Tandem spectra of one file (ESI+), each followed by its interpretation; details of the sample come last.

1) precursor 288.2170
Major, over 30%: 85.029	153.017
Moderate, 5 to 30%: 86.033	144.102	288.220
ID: Ion formula C15H30NO4+; adduct and structure open. Retention 281 s.
Peak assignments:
- m/z 288.220 C15H30NO4+ (precursor)
- m/z 144.102 C7H14NO2+
- m/z 85.029 C4H5O2+

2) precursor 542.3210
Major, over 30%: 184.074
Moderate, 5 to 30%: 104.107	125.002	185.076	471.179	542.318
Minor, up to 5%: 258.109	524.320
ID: [M+H]+ of LPC 20:5, C28H48NO7P; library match, given at the level the spectrum supports. Retention 393 s.
Peak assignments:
- m/z 184.074 C5H15NO4P+
- m/z 104.107 C5H14NO+

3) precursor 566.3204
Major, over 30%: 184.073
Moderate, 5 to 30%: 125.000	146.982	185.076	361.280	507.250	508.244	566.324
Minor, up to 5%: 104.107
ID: Ion formula C28H50NNaO7P+; adduct and structure open. Retention 406 s.
Peak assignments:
- m/z 566.324 C28H50NNaO7P+ (precursor)
- m/z 508.244 C24H40NNaO7P+ (loss of C4H10)
- m/z 507.250 C25H41NaO7P+ (loss of C3H9N)
- m/z 146.982 C2H5NaO4P+
- m/z 104.107 C5H14NO+

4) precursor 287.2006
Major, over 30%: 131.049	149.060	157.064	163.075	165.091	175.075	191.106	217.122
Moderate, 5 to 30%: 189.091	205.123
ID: Ion formula C19H27O2+; adduct and structure open. Retention 431 s.
Peak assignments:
- m/z 217.122 C14H17O2+ (loss of C5H10)
- m/z 205.123 C13H17O2+ (loss of C6H10)
- m/z 191.106 C12H15O2+ (loss of C7H12)
- m/z 189.091 C12H13O2+ (loss of C7H14)
- m/z 165.091 C10H13O2+
- m/z 163.075 C10H11O2+
- m/z 157.064 C11H9O+
- m/z 149.060 C9H9O2+
- m/z 131.049 C9H7O+

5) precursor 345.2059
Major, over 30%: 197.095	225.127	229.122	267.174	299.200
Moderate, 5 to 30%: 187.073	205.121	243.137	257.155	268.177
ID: Likely formula C21H28O4 ([M+H]+, ion C21H29O4+). Likely class: Prenol lipids. Retention 436 s.
Structure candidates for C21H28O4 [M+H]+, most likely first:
- COc1c(C(C)C)cc2c(c1O)C13CCC(OC1=O)C(C)(C)C3CC2 (16%)
- COc1c(C(C)C)cc2c(c1O)C13CCCC(C)(C)C1CC2OC3=O (7%)
- CC(C)c1cc2c(c(O)c1O)C13CCCC(C)(C)C1CCC2OC3=O (6%)
- COc1c(C(C)C)cc2c(c1O)CC13CCCC(C)(C(=O)O1)C3CC2 (3%)
- something else (68%)
Peak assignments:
- m/z 299.200 C20H27O2+ (loss of CH2O2)
- m/z 257.155 C17H21O2+ (loss of C4H8O2)
- m/z 243.137 C16H19O2+
- m/z 229.122 C15H17O2+
- m/z 225.127 C16H17O+

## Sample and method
Source given for the study: food metagenome
Instrument: maXis
Study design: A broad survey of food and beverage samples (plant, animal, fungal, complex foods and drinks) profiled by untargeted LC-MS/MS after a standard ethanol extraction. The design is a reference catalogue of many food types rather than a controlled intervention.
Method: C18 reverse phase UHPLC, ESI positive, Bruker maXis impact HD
Material: Turkey_NFS
Setting: solid material, frozen
Extract: ethanol-water (19:1)
Data set: GFOP - Food - Beverage - Data set 1
